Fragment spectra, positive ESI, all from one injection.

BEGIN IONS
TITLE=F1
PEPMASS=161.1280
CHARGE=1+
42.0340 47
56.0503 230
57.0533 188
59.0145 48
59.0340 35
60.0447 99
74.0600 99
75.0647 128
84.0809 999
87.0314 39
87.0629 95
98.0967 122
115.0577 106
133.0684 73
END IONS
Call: Ion formula C7H17N2O2+; adduct and structure open. Estimated probability 1.00. Observed at 13.3 min.
Peak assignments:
42.0340: C2H4N+
56.0503: C3H6N+
60.0447: C2H6NO+
74.0600: C3H8NO+ (loss of C4H9NO)
84.0809: C5H10N+ (loss of C2H7NO2)
98.0967: C6H12N+ (loss of CH5NO2)

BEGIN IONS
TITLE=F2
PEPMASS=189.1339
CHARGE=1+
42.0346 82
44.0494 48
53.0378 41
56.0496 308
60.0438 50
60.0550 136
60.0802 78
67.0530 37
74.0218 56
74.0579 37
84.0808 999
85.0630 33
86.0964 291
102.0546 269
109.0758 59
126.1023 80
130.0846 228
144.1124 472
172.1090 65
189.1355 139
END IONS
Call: C7H16N4O2, [M+H]+: Homoarginine or an isomer (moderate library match). N=C(N)NCCCCC(N)C(=O)O. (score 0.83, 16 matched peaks). Observed at 13.4 min.
Peak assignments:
42.0346: C2H4N+
44.0494: C2H6N+
56.0496: C3H6N+
84.0808: C5H10N+
86.0964: C5H12N+
109.0758: C6H9N2+ (loss of CH8N2O2)
126.1023: C6H12N3+ (loss of CH5NO2)
144.1124: C6H14N3O+ (loss of CH3NO)
172.1090: C7H14N3O2+ (loss of NH3)
189.1355: precursor

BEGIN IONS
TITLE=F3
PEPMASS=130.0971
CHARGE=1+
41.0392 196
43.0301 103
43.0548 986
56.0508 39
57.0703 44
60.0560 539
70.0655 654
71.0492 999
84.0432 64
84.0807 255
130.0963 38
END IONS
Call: Likely formula C5H11N3O ([M+H]+, ion C5H12N3O+). Estimated probability 0.95. Observed at 13.5 min.
Peak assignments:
41.0392: C3H5+ (loss of C2H7N3O)
43.0548: C3H7+ (loss of C2H5N3O)
57.0703: C4H9+ (loss of CH3N3O)
70.0655: C4H8N+ (loss of CH4N2O)
71.0492: C4H7O+ (loss of CH5N3)
130.0963: precursor
Ranked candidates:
4-guanidinobutanal, N=C(N)NCCCC=O as [M+H]+: 34%
1-(diaminomethylidene)pyrrolidin-1-ium-2-ol, NC(N)=[N+]1CCCC1O as [M+H]+: 11%
other: 55%

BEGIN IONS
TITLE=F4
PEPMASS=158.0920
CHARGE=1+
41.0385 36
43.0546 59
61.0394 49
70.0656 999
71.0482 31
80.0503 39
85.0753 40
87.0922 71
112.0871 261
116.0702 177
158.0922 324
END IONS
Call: Likely formula C6H11N3O2 ([M+H]+, ion C6H12N3O2+). Estimated probability 0.95. Observed at 13.5 min.
Peak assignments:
43.0546: C3H7+
70.0656: C4H8N+ (loss of C2H4N2O2)
85.0753: C4H9N2+ (loss of C2H3NO2)
87.0922: C4H11N2+ (loss of C2HNO2)
112.0871: C5H10N3+ (loss of CH2O2)
116.0702: C5H10NO2+ (loss of CH2N2)
158.0922: precursor
Ranked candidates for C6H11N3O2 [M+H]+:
2-amino-5-(cyanoamino)pentanoic acid, N#CNCCCC(N)C(=O)O: 30%
NC1=NCCCC(C(=O)O)N1: 23%
2-amino-2-(propyliminomethylimino)acetic acid, CCCN=CN=C(N)C(=O)O: 4%
other: 43%

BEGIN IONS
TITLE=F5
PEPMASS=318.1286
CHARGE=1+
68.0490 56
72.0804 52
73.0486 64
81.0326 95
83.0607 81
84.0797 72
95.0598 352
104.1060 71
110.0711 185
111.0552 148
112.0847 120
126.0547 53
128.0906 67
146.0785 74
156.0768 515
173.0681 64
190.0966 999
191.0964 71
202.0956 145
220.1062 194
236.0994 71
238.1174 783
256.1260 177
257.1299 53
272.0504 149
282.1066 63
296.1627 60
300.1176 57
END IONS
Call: Likely formula C12H19N3O7 ([M+H]+, ion C12H20N3O7+). Estimated probability 0.94. Observed at 13.6 min.
Peak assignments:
68.0490: C4H6N+
72.0804: C4H10N+
81.0326: C5H5O+
83.0607: C4H7N2+
84.0797: C5H10N+
95.0598: C5H7N2+
104.1060: C5H14NO+
110.0711: C5H8N3+
111.0552: C5H7N2O+
126.0547: C6H8NO2+
156.0768: C6H10N3O2+
190.0966: C10H12N3O+
238.1174: C11H16N3O3+ (loss of CH4O4)
282.1066: C12H16N3O5+ (loss of 2 H2O)
300.1176: C12H18N3O6+ (loss of H2O)
Ranked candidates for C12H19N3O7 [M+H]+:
<small>D</small>-Fructose-<small>L</small>-histidine, O=C(O)C(Cc1cnc[nH]1)NCC(=O)C(O)C(O)C(O)CO: 19%
N-(1-Deoxy-1-fructosyl)histidine, O=C(O)C(Cc1c[nH]cn1)NCC1(O)OC(CO)C(O)C1O: 12%
O=C(O)C(Cc1cnc[nH]1)NCC1(O)OCC(O)C(O)C1O: 5%
other: 64%

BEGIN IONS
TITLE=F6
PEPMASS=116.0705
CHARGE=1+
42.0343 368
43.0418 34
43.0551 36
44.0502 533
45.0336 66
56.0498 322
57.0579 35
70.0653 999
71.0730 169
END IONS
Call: Ion formula C5H10NO2+; adduct and structure open. May be an in-source fragment. Estimated probability 1.00. Observed at 13.4 min.
Peak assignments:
42.0343: C2H4N+ (loss of C3H6O2)
44.0502: C2H6N+ (loss of C3H4O2)
45.0336: C2H5O+ (loss of C3H5NO)
56.0498: C3H6N+ (loss of C2H4O2)
70.0653: C4H8N+ (loss of CH2O2)

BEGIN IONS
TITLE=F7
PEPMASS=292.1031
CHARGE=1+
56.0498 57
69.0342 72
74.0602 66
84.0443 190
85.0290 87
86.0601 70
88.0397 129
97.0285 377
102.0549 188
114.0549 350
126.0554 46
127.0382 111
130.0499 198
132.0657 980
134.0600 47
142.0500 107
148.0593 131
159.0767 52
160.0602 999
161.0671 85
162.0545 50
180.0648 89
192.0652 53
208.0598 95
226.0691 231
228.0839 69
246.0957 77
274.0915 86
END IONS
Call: Ion formula C11H18NO8+; adduct and structure open. Class: Carboxylic acids and derivatives. Estimated probability 1.00. Observed at 13.3 min.
Peak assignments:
56.0498: C3H6N+
69.0342: C4H5O+
74.0602: C3H8NO+
84.0443: C4H6NO+
85.0290: C4H5O2+
86.0601: C4H8NO+
88.0397: C3H6NO2+
97.0285: C5H5O2+
102.0549: C4H8NO2+
114.0549: C5H8NO2+
126.0554: C6H8NO2+
127.0382: C6H7O3+
130.0499: C5H8NO3+
132.0657: C5H10NO3+
134.0600: C8H8NO+
142.0500: C6H8NO3+
160.0602: C6H10NO4+
162.0545: C9H8NO2+
180.0648: C9H10NO3+
192.0652: C10H10NO3+
208.0598: C10H10NO4+ (loss of CH8O4)
246.0957: C10H16NO6+ (loss of CH2O2)
274.0915: C11H16NO7+ (loss of H2O)

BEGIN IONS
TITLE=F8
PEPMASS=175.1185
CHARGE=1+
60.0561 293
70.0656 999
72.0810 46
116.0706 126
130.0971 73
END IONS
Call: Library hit: Arginine; C6H14N4O2; [M+H]+; N=C(N)NCCCC(N)C(=O)O. Observed at 13.4 min.
Peak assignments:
70.0656: C4H8N+
72.0810: C4H10N+
116.0706: C5H10NO2+ from *CCCC(N)C(=O)O
130.0971: C5H12N3O+ (loss of CH3NO)

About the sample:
Source: Homo sapiens
Instrument: 6545 Q-TOF LC/MS
Project: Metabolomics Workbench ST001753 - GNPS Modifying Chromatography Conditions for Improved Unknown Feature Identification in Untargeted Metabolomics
